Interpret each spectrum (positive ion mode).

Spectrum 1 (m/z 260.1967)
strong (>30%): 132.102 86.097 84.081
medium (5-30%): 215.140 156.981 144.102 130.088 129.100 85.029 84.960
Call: Composition C12H26N3O3+; not identified further. Estimated probability 0.96. RT = 0.5 min.
Peaks: 215.140: C10H19N2O3+ (loss of C2H7N) | 144.102: C7H14NO2+ (loss of C5H12N2O) | 132.102: C6H14NO2+ (loss of C6H12N2O) | 86.097: C5H12N+ (loss of C7H14N2O3) | 85.029: C4H5O2+ (loss of C8H21N3O) | 84.081: C5H10N+ (loss of C7H16N2O3)

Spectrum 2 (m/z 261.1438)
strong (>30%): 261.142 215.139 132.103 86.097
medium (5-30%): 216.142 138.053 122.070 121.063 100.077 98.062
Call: Ion C11H21N2O5+, likely [M+H]+ of C11H20N2O5; structure open. Estimated probability 0.95. RT = 0.6 min.
Ranked candidates for C11H20N2O5 [M+H]+: gamma-Glu-Ile, CCC(C)C(NC(=O)CCC(N)C(=O)O)C(=O)O (0.11) | gamma-Glutamylleucine, CC(C)CC(NC(=O)CCC(N)C(=O)O)C(=O)O (0.03) | other (0.86)
Peaks: 261.142: C11H21N2O5+ precursor | 215.139: C10H19N2O3+ (loss of CH2O2) | 132.103: C6H14NO2+ (loss of C5H7NO3) | 86.097: C5H12N+ (loss of C6H9NO5)

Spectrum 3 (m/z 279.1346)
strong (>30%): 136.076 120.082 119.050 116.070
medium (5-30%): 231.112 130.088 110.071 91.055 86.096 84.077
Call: Ion C14H19N2O4+, likely [M+H]+ of C14H18N2O4; structure open. Estimated probability 0.91. RT = 3.0 min.
Ranked candidates for C14H18N2O4 [M+H]+: tyrosyl-proline, NC(Cc1ccc(O)cc1)C(=O)N1CCCC1C(=O)O (0.10) | other (0.90)
Peaks: 136.076: C8H10NO+ (loss of C6H9NO3) | 120.082: C8H10N+ (loss of C6H9NO4) | 116.070: C5H10NO2+ (loss of C9H9NO2) | 86.096: C5H12N+ (loss of C9H7NO4)

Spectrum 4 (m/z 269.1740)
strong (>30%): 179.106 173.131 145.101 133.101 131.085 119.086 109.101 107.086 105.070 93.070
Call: Composition C15H25O4+; not identified further. Likely class: Prenol lipids. Estimated probability 1.00. RT = 3.5 min.
Ranked candidates for C15H24O4 [M+H]+: Deoxydihydro-artemisinin, CC1CCC2C(C)C(O)OC3OC4(C)CCC1C32O4 (0.06) | CC1CCC2C(C)COC3OC4(C)CCC1C32OO4 (0.04) | other (0.90)
Peaks: 145.101: C11H13+ (loss of C4H12O4) | 133.101: C10H13+ (loss of C5H12O4) | 131.085: C10H11+ (loss of C5H14O4) | 119.086: C9H11+ (loss of C6H14O4) | 109.101: C8H13+ (loss of C7H12O4) | 107.086: C8H11+ (loss of C7H14O4) | 105.070: C8H9+ (loss of C7H16O4) | 93.070: C7H9+ (loss of C8H16O4)

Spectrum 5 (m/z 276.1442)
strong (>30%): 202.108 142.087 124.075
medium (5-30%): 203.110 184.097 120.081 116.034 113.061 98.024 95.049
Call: Ion C12H22NO6+, likely [M+H]+ of C12H21NO6; structure open. Estimated probability 0.97. RT = 3.9 min.
Ranked candidates for C12H21NO6 [M+H]+: CCC(=O)OCC(C)(C)C(O)C(=O)NCCC(=O)O (in silico) (0.20) | CCC(=O)OC(=O)CCNC(=O)C(O)C(C)(C)CO (0.05) | other (0.75)
Peaks: 202.108: C9H16NO4+ (loss of C3H6O2) | 184.097: C9H14NO3+ (loss of C3H8O3) | 142.087: C7H12NO2+ (loss of C5H10O4) | 124.075: C7H10NO+ (loss of C5H12O5) | 120.081: C8H10N+ (loss of C4H12O6) | 116.034: C4H6NO3+ (loss of C8H16O3) | 113.061: C6H9O2+ (loss of C6H13NO4) | 98.024: C4H4NO2+ (loss of C8H18O4) | 95.049: C6H7O+ (loss of C6H15NO5)

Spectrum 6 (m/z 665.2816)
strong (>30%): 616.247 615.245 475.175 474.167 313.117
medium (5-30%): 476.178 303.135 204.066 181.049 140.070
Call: Ion C34H41N4O10+, likely [M+H]+ of C34H40N4O10; structure open. Estimated probability 0.91. RT = 4.2 min.
Peaks: 615.245: C33H35N4O8+ (loss of CH6O2) | 475.175: C28H27O7+ (loss of C6H14N4O3) | 474.167: C26H24N3O6+ (loss of C8H17NO4) | 313.117: C14H19NO7+• | 303.135: C16H19N2O4+ | 204.066: C11H10NO3+ | 181.049: C7H7N3O3+• | 140.070: C7H10NO2+

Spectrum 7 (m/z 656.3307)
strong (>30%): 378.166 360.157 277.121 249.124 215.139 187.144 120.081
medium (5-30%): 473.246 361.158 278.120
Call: Ion C33H46N5O9+, likely [M+H]+ of C33H45N5O9; structure open. Estimated probability 0.96. RT = 4.4 min.
Ranked candidates for C33H45N5O9 [M+H]+: CCC(C)C(NC(=O)C(NC(=O)C(CCC(=O)O)NC(=O)C(N)Cc1ccccc1)C(C)O)C(=O)NC(Cc1ccccc1)C(=O)O (in silico) (0.12) | CC(C)CC(NC(=O)C(NC(=O)C(CCC(=O)O)NC(=O)C(N)Cc1ccccc1)C(C)O)C(=O)NC(Cc1ccccc1)C(=O)O (in silico) (0.07) | other (0.81)
Peaks: 473.246: C29H33N2O4+ (loss of C4H13N3O5) | 378.166: C18H24N3O6+ | 360.157: C18H22N3O5+ | 277.121: C17H15N3O+• | 249.124: C13H17N2O3+ | 187.144: C9H19N2O2+ | 120.081: C8H10N+

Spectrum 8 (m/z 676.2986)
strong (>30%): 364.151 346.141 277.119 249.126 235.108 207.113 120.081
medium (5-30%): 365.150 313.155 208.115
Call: Ion C35H42N5O9+, likely [M+H]+ of C35H41N5O9; structure open. Likely class: Carboxylic acids and derivatives. Estimated probability 0.97. RT = 4.4 min.
Ranked candidates for C35H41N5O9 [M+H]+: NC(Cc1ccccc1)C(=O)NC(CCC(=O)O)C(=O)NC(CO)C(=O)NC(Cc1ccccc1)C(=O)NC(Cc1ccccc1)C(=O)O (in silico) (0.19) | NC(CO)C(=O)NC(Cc1ccccc1)C(=O)NC(CCC(=O)O)C(=O)NC(Cc1ccccc1)C(=O)NC(Cc1ccccc1)C(=O)O (in silico) (0.03) | other (0.78)
Peaks: 365.150: C21H21N2O4+ | 364.151: C17H22N3O6+ | 346.141: C17H20N3O5+ | 313.155: C18H21N2O3+ | 277.119: C14H17N2O4+ | 235.108: C12H15N2O3+ | 207.113: C11H15N2O2+ | 120.081: C8H10N+

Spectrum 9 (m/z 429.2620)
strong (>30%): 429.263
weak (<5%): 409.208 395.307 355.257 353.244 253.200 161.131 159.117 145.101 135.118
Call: Composition C24H38NaO5+; not identified further. Estimated probability 0.93. RT = 5.3 min.
Peaks: 429.263: C24H38NaO5+ precursor | 353.244: C22H34NaO2+ (loss of C2H4O3) | 159.117: C12H15+ | 145.101: C11H13+ | 135.118: C10H15+

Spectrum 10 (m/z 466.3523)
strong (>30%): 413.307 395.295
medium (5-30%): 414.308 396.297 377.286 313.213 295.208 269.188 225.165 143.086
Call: Composition C27H48NO5+; not identified further. Estimated probability 0.99. RT = 6.2 min.
Peaks: 413.307: C27H41O3+ (loss of 2 H2O + NH3) | 395.295: C27H39O2+ (loss of H9NO3) | 377.286: C27H37O+ (loss of H11NO4) | 225.165: C17H21+ | 143.086: C11H11+

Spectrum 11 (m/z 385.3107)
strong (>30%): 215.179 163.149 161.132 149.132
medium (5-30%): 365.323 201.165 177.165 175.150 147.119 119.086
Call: Composition C26H41O2+; not identified further. Estimated probability 1.00. RT = 7.6 min.
Peaks: 215.179: C16H23+ (loss of C10H18O2) | 201.165: C15H21+ (loss of C11H20O2) | 177.165: C13H21+ | 163.149: C12H19+ | 119.086: C9H11+

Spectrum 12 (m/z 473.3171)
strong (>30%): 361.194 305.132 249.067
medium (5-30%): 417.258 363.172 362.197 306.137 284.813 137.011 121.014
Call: Ion C29H46O3P+, likely [M+H]+ of C29H45O3P; structure open. Likely class: Benzene and substituted derivatives. Estimated probability 0.92. RT = 9.5 min.
Ranked candidates for C29H45O3P [M+H]+: CC(C)(C)c1ccc(OP(C)(=O)Oc2ccc(C(C)(C)C)cc2C(C)(C)C)c(C(C)(C)C)c1 (0.25) | bis(2,4-ditert-butylphenyl) methyl phosphite, COP(Oc1ccc(C(C)(C)C)cc1C(C)(C)C)Oc1ccc(C(C)(C)C)cc1C(C)(C)C (0.14) | Cc1cc(C(C)(C)C)c(OP(O)Oc2ccc(C(C)(C)C)cc2C(C)(C)C)c(C(C)(C)C)c1 (0.11) | other (0.50)
Peaks: 417.258: C25H38O3P+ (loss of C4H8) | 361.194: C21H30O3P+ (loss of C8H16) | 305.132: C17H22O3P+ (loss of C12H24)

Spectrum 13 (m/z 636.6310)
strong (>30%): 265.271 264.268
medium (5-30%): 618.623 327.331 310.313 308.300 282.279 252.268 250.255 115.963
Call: Level 3: Cer 18:1;O2/23:0 | C41H81NO3 | [M+H]+. Double-bond positions are not determined. RT = 11.2 min.
Peaks: 282.279: C18H36NO+ | 264.268: C18H34N+ | 252.268: C17H34N+

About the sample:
Organism or sample type: Acinonyx jubatus
Instrument: maXis
Study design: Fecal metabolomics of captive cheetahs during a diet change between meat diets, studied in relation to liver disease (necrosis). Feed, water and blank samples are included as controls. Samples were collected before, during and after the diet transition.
Sample: method: C18 positive ESI maXis; treatment: original diet (Special Beef); material: feces; health: healthy
Dataset: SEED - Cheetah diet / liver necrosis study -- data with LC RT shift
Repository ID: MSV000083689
